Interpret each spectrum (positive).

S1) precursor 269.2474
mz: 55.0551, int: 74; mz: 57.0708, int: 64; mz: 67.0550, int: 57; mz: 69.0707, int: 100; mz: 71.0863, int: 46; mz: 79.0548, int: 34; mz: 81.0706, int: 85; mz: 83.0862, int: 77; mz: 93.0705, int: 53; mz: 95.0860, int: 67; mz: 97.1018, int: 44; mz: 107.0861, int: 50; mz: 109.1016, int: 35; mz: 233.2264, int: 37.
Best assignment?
Composition C17H33O2+; not identified further. (p = 1.00). Energy setting: 27.5.
Peak formulas, by exact mass: m/z 233.2264 C17H29+ | m/z 109.1016 C8H13+ | m/z 107.0861 C8H11+ | m/z 97.1018 C7H13+ | m/z 95.0860 C7H11+ | m/z 93.0705 C7H9+ | m/z 83.0862 C6H11+ | m/z 81.0706 C6H9+ | m/z 79.0548 C6H7+ | m/z 71.0863 C5H11+ | m/z 69.0707 C5H9+ | m/z 67.0550 C5H7+ | m/z 57.0708 C4H9+ | m/z 55.0551 C4H7+

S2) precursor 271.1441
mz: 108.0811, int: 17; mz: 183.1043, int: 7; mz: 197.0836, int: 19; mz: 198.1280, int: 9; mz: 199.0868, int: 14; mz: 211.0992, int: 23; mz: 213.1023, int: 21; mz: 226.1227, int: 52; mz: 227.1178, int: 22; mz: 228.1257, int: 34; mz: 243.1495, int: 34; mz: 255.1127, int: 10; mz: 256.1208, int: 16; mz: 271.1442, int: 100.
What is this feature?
Ion C16H19N2O2+, likely [M+H]+ of C16H18N2O2; structure open. (p = 0.89). Energy setting: 27.5.
Peak formulas, by exact mass: m/z 271.1442 C16H19N2O2+ (precursor) | m/z 256.1208 C15H16N2O2+• | m/z 255.1127 C15H15N2O2+ | m/z 243.1495 C15H19N2O+ | m/z 228.1257 C14H16N2O+• | m/z 227.1178 C14H15N2O+ | m/z 226.1227 C15H16NO+ | m/z 213.1023 C13H13N2O+ | m/z 211.0992 C14H13NO+• | m/z 199.0868 C12H11N2O+ | m/z 198.1280 C14H16N+ | m/z 197.0836 C13H11NO+• | m/z 183.1043 C13H13N+• | m/z 108.0811 C7H10N+

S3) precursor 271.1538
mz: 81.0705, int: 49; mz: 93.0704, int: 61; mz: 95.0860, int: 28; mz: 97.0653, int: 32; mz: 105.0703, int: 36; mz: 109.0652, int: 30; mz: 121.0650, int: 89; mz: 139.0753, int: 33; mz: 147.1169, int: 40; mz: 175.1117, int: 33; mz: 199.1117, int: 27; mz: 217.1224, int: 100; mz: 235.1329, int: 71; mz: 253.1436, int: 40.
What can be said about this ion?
Composition C14H23O5+; not identified further. (p = 0.99). Energy setting: 27.5.
Peak formulas, by exact mass: m/z 253.1436 C14H21O4+ | m/z 235.1329 C14H19O3+ | m/z 217.1224 C14H17O2+ | m/z 199.1117 C14H15O+ | m/z 175.1117 C12H15O+ | m/z 147.1169 C11H15+ | m/z 139.0753 C8H11O2+ | m/z 121.0650 C8H9O+ | m/z 109.0652 C7H9O+ | m/z 105.0703 C8H9+ | m/z 97.0653 C6H9O+ | m/z 95.0860 C7H11+ | m/z 93.0704 C7H9+ | m/z 81.0705 C6H9+

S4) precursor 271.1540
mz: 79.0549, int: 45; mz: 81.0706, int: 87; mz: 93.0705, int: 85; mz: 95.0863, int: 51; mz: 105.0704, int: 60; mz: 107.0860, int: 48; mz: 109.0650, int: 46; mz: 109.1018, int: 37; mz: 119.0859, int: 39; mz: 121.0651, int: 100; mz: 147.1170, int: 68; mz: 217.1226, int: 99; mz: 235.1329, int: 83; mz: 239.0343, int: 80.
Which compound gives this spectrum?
Composition C14H23O5+; not identified further. (p = 0.99). Energy setting: 27.5.
Peak formulas, by exact mass: m/z 235.1329 C14H19O3+ | m/z 217.1226 C14H17O2+ | m/z 147.1170 C11H15+ | m/z 121.0651 C8H9O+ | m/z 119.0859 C9H11+ | m/z 109.1018 C8H13+ | m/z 109.0650 C7H9O+ | m/z 107.0860 C8H11+ | m/z 105.0704 C8H9+ | m/z 95.0863 C7H11+ | m/z 93.0705 C7H9+ | m/z 81.0706 C6H9+ | m/z 79.0549 C6H7+

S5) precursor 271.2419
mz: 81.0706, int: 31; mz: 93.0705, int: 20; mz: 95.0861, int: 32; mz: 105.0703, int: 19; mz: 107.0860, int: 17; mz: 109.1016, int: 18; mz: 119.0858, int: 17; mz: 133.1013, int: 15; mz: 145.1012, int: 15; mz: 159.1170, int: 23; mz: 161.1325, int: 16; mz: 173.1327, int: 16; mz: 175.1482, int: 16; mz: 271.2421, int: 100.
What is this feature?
Composition C20H31+; not identified further. (p = 1.00). Energy setting: 27.5.
Peak formulas, by exact mass: m/z 271.2421 C20H31+ (precursor) | m/z 175.1482 C13H19+ | m/z 173.1327 C13H17+ | m/z 161.1325 C12H17+ | m/z 159.1170 C12H15+ | m/z 145.1012 C11H13+ | m/z 133.1013 C10H13+ | m/z 119.0858 C9H11+ | m/z 109.1016 C8H13+ | m/z 107.0860 C8H11+ | m/z 105.0703 C8H9+ | m/z 95.0861 C7H11+ | m/z 93.0705 C7H9+ | m/z 81.0706 C6H9+

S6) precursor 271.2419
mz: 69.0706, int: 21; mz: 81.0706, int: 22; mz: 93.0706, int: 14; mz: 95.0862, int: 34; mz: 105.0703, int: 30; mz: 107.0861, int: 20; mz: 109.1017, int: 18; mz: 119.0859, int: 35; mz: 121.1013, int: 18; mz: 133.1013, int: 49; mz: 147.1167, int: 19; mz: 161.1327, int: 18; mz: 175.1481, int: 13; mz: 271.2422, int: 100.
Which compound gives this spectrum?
Composition C20H31+; not identified further. (p = 1.00). Energy setting: 27.5.
Peak formulas, by exact mass: m/z 271.2422 C20H31+ (precursor) | m/z 175.1481 C13H19+ | m/z 161.1327 C12H17+ | m/z 147.1167 C11H15+ | m/z 133.1013 C10H13+ | m/z 121.1013 C9H13+ | m/z 119.0859 C9H11+ | m/z 109.1017 C8H13+ | m/z 107.0861 C8H11+ | m/z 105.0703 C8H9+ | m/z 95.0862 C7H11+ | m/z 93.0706 C7H9+ | m/z 81.0706 C6H9+ | m/z 69.0706 C5H9+

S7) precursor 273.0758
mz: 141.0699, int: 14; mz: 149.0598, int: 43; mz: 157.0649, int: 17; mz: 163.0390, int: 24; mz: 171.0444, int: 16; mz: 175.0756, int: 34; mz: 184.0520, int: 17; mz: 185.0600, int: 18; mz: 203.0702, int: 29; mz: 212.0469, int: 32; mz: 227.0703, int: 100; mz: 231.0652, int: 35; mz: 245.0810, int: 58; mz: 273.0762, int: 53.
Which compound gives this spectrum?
Composition C15H13O5+; not identified further. (p = 1.00). Energy setting: 27.5.
Peak formulas, by exact mass: m/z 273.0762 C15H13O5+ (precursor) | m/z 245.0810 C14H13O4+ | m/z 231.0652 C13H11O4+ | m/z 227.0703 C14H11O3+ | m/z 212.0469 C13H8O3+• | m/z 203.0702 C12H11O3+ | m/z 185.0600 C12H9O2+ | m/z 184.0520 C12H8O2+• | m/z 175.0756 C11H11O2+ | m/z 171.0444 C11H7O2+ | m/z 163.0390 C9H7O3+ | m/z 157.0649 C11H9O+ | m/z 149.0598 C9H9O2+ | m/z 141.0699 C11H9+

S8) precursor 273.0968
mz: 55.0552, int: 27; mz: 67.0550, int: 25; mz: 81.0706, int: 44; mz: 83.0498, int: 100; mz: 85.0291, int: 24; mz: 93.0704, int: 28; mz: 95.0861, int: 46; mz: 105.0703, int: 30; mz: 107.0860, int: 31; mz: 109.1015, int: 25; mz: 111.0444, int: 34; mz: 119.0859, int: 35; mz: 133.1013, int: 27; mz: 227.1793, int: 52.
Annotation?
Composition C12H17O7+; not identified further. (p = 0.96). Energy setting: 27.5.
Peak formulas, by exact mass: m/z 133.1013 C10H13+ | m/z 119.0859 C9H11+ | m/z 111.0444 C6H7O2+ | m/z 109.1015 C8H13+ | m/z 107.0860 C8H11+ | m/z 105.0703 C8H9+ | m/z 95.0861 C7H11+ | m/z 93.0704 C7H9+ | m/z 85.0291 C4H5O2+ | m/z 83.0498 C5H7O+ | m/z 81.0706 C6H9+ | m/z 67.0550 C5H7+ | m/z 55.0552 C4H7+

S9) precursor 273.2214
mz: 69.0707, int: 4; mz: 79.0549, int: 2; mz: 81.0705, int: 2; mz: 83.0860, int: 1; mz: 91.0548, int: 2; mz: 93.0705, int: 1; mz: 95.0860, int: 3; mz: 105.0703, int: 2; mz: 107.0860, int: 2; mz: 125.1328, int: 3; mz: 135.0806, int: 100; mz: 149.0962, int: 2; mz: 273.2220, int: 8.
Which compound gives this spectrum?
Composition C19H29O+; not identified further. (p = 0.99). Energy setting: 27.5.
Peak formulas, by exact mass: m/z 273.2220 C19H29O+ (precursor) | m/z 135.0806 C9H11O+

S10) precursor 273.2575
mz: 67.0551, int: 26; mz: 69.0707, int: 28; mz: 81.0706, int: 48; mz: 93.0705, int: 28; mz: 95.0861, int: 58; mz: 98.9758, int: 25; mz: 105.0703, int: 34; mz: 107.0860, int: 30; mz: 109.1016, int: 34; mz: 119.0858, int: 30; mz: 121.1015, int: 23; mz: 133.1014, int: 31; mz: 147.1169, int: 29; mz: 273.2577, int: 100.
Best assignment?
Composition C20H33+; not identified further. (p = 0.99). Energy setting: 27.5.
Peak formulas, by exact mass: m/z 273.2577 C20H33+ (precursor) | m/z 147.1169 C11H15+ | m/z 133.1014 C10H13+ | m/z 121.1015 C9H13+ | m/z 119.0858 C9H11+ | m/z 109.1016 C8H13+ | m/z 107.0860 C8H11+ | m/z 105.0703 C8H9+ | m/z 95.0861 C7H11+ | m/z 93.0705 C7H9+ | m/z 81.0706 C6H9+ | m/z 69.0707 C5H9+ | m/z 67.0551 C5H7+

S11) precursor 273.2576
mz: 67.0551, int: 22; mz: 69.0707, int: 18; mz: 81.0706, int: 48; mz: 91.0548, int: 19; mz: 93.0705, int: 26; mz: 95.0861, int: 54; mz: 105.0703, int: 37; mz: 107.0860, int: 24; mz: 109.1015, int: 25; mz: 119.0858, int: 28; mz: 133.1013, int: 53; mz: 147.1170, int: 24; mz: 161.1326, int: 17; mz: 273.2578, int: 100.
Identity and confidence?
Composition C20H33+; not identified further. (p = 1.00). Energy setting: 27.5.
Peak formulas, by exact mass: m/z 273.2578 C20H33+ (precursor) | m/z 161.1326 C12H17+ | m/z 147.1170 C11H15+ | m/z 133.1013 C10H13+ | m/z 119.0858 C9H11+ | m/z 109.1015 C8H13+ | m/z 107.0860 C8H11+ | m/z 105.0703 C8H9+ | m/z 95.0861 C7H11+ | m/z 93.0705 C7H9+ | m/z 91.0548 C7H7+ | m/z 81.0706 C6H9+ | m/z 69.0707 C5H9+ | m/z 67.0551 C5H7+

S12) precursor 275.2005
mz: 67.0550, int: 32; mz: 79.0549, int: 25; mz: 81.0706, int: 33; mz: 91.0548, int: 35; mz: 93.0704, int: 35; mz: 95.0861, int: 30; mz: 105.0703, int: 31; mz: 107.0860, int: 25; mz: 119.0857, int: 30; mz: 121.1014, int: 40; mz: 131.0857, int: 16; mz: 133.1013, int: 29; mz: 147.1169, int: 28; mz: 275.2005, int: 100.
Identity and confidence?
Composition C18H27O2+; not identified further. Class: Fatty Acyls. (p = 1.00). Energy setting: 27.5.
Peak formulas, by exact mass: m/z 275.2005 C18H27O2+ (precursor) | m/z 147.1169 C11H15+ | m/z 133.1013 C10H13+ | m/z 131.0857 C10H11+ | m/z 121.1014 C9H13+ | m/z 119.0857 C9H11+ | m/z 107.0860 C8H11+ | m/z 105.0703 C8H9+ | m/z 95.0861 C7H11+ | m/z 93.0704 C7H9+ | m/z 91.0548 C7H7+ | m/z 81.0706 C6H9+ | m/z 79.0549 C6H7+ | m/z 67.0550 C5H7+

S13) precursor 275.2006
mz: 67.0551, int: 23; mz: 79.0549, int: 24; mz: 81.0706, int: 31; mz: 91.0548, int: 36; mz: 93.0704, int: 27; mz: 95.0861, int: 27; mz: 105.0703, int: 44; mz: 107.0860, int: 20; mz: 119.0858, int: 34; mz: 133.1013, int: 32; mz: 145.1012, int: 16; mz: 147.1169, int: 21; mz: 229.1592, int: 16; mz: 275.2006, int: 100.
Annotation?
Composition C18H27O2+; not identified further. Class: Fatty Acyls. (p = 1.00). Energy setting: 27.5.
Peak formulas, by exact mass: m/z 275.2006 C18H27O2+ (precursor) | m/z 229.1592 C16H21O+ | m/z 147.1169 C11H15+ | m/z 145.1012 C11H13+ | m/z 133.1013 C10H13+ | m/z 119.0858 C9H11+ | m/z 107.0860 C8H11+ | m/z 105.0703 C8H9+ | m/z 95.0861 C7H11+ | m/z 93.0704 C7H9+ | m/z 91.0548 C7H7+ | m/z 81.0706 C6H9+ | m/z 79.0549 C6H7+ | m/z 67.0551 C5H7+

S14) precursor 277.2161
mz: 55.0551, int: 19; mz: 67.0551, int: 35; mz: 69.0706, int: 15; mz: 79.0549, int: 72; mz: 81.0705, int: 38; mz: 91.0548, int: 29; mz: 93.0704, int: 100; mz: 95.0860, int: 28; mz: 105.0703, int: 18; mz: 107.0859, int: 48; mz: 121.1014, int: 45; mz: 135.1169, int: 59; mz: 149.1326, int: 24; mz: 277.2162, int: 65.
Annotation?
Composition C18H29O2+; not identified further. Class: Fatty Acyls. (p = 1.00). Energy setting: 27.5.
Peak formulas, by exact mass: m/z 277.2162 C18H29O2+ (precursor) | m/z 149.1326 C11H17+ | m/z 135.1169 C10H15+ | m/z 121.1014 C9H13+ | m/z 107.0859 C8H11+ | m/z 105.0703 C8H9+ | m/z 95.0860 C7H11+ | m/z 93.0704 C7H9+ | m/z 91.0548 C7H7+ | m/z 81.0705 C6H9+ | m/z 79.0549 C6H7+ | m/z 69.0706 C5H9+ | m/z 67.0551 C5H7+ | m/z 55.0551 C4H7+

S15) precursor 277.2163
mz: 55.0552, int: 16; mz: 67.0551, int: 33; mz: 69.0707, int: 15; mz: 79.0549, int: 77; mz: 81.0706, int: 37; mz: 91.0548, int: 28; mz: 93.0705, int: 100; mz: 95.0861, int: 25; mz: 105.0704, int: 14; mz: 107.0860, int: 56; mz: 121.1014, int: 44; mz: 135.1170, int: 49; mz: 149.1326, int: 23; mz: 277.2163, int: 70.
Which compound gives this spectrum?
Composition C18H29O2+; not identified further. Class: Fatty Acyls. (p = 1.00). Energy setting: 27.5.
Peak formulas, by exact mass: m/z 277.2163 C18H29O2+ (precursor) | m/z 149.1326 C11H17+ | m/z 135.1170 C10H15+ | m/z 121.1014 C9H13+ | m/z 107.0860 C8H11+ | m/z 105.0704 C8H9+ | m/z 95.0861 C7H11+ | m/z 93.0705 C7H9+ | m/z 91.0548 C7H7+ | m/z 81.0706 C6H9+ | m/z 79.0549 C6H7+ | m/z 69.0707 C5H9+ | m/z 67.0551 C5H7+ | m/z 55.0552 C4H7+

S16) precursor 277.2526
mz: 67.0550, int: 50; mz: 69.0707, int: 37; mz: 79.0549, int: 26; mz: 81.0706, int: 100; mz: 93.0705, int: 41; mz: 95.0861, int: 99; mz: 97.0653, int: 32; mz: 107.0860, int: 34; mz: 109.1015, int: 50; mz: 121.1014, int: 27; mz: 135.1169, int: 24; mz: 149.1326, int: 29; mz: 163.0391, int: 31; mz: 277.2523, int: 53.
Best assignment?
Composition C19H33O+; not identified further. (p = 1.00). Energy setting: 27.5.
Peak formulas, by exact mass: m/z 277.2523 C19H33O+ (precursor) | m/z 149.1326 C11H17+ | m/z 135.1169 C10H15+ | m/z 121.1014 C9H13+ | m/z 109.1015 C8H13+ | m/z 107.0860 C8H11+ | m/z 97.0653 C6H9O+ | m/z 95.0861 C7H11+ | m/z 93.0705 C7H9+ | m/z 81.0706 C6H9+ | m/z 79.0549 C6H7+ | m/z 69.0707 C5H9+ | m/z 67.0550 C5H7+

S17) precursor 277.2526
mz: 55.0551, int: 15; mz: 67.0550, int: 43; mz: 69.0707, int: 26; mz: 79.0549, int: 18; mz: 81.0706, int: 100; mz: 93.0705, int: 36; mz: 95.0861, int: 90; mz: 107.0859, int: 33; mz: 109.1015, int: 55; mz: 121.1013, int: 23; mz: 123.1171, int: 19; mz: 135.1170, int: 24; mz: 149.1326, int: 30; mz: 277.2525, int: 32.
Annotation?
Composition C19H33O+; not identified further. (p = 1.00). Energy setting: 27.5.
Peak formulas, by exact mass: m/z 277.2525 C19H33O+ (precursor) | m/z 149.1326 C11H17+ | m/z 135.1170 C10H15+ | m/z 123.1171 C9H15+ | m/z 121.1013 C9H13+ | m/z 109.1015 C8H13+ | m/z 107.0859 C8H11+ | m/z 95.0861 C7H11+ | m/z 93.0705 C7H9+ | m/z 81.0706 C6H9+ | m/z 79.0549 C6H7+ | m/z 69.0707 C5H9+ | m/z 67.0550 C5H7+ | m/z 55.0551 C4H7+
Candidates, with the chance of each: CCCCCC(O)C=CC=CCCCCCCCC(C)=O as [M+H-H2O]+ (in silico): 12% | 5alpha-Androstan-3beta-ol, CC12CCCC1C1CCC3CC(O)CCC3(C)C1CC2 as [M+H]+: 3% | not listed: 85%

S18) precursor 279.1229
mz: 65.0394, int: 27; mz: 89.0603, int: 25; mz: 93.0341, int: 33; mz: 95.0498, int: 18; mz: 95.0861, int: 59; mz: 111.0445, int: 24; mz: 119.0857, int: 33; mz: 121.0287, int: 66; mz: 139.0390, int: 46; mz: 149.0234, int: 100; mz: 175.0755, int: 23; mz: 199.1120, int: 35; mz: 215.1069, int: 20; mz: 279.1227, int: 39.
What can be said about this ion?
Ion C15H19O5+, likely [M+H]+ of C15H18O5; structure open. (p = 0.82). Energy setting: 27.5.
Peak formulas, by exact mass: m/z 279.1227 C15H19O5+ (precursor) | m/z 215.1069 C14H15O2+ | m/z 199.1120 C14H15O+ | m/z 175.0755 C11H11O2+ | m/z 149.0234 C8H5O3+ | m/z 139.0390 C7H7O3+ | m/z 121.0287 C7H5O2+ | m/z 119.0857 C9H11+ | m/z 111.0445 C6H7O2+ | m/z 95.0861 C7H11+ | m/z 95.0498 C6H7O+ | m/z 93.0341 C6H5O+ | m/z 89.0603 C4H9O2+ | m/z 65.0394 C5H5+

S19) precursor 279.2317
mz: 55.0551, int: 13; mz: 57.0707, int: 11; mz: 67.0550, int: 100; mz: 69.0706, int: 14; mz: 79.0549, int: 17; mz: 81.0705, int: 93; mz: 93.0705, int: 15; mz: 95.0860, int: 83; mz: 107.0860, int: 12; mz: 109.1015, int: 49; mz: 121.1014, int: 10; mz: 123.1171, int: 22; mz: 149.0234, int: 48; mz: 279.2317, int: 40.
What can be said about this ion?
Composition C18H31O2+; not identified further. Class: Fatty Acyls. (p = 1.00). Energy setting: 27.5.
Peak formulas, by exact mass: m/z 279.2317 C18H31O2+ (precursor) | m/z 123.1171 C9H15+ | m/z 121.1014 C9H13+ | m/z 109.1015 C8H13+ | m/z 107.0860 C8H11+ | m/z 95.0860 C7H11+ | m/z 93.0705 C7H9+ | m/z 81.0705 C6H9+ | m/z 79.0549 C6H7+ | m/z 69.0706 C5H9+ | m/z 67.0550 C5H7+ | m/z 57.0707 C4H9+ | m/z 55.0551 C4H7+

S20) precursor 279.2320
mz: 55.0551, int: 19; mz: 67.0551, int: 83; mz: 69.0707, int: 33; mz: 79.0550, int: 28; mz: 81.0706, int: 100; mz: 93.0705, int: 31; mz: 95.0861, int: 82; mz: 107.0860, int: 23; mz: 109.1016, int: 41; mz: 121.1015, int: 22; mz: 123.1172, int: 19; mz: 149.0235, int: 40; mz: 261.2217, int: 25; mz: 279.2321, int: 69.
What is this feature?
Composition C18H31O2+; not identified further. Class: Fatty Acyls. (p = 1.00). Energy setting: 27.5.
Peak formulas, by exact mass: m/z 279.2321 C18H31O2+ (precursor) | m/z 261.2217 C18H29O+ | m/z 123.1172 C9H15+ | m/z 121.1015 C9H13+ | m/z 109.1016 C8H13+ | m/z 107.0860 C8H11+ | m/z 95.0861 C7H11+ | m/z 93.0705 C7H9+ | m/z 81.0706 C6H9+ | m/z 79.0550 C6H7+ | m/z 69.0707 C5H9+ | m/z 67.0551 C5H7+ | m/z 55.0551 C4H7+

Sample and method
Source given for the study: Ilex latifolia
MS platform: Q Exactive
Project: Reference metabolome of Ilex latifolia, several tissues, redundant spectra removed
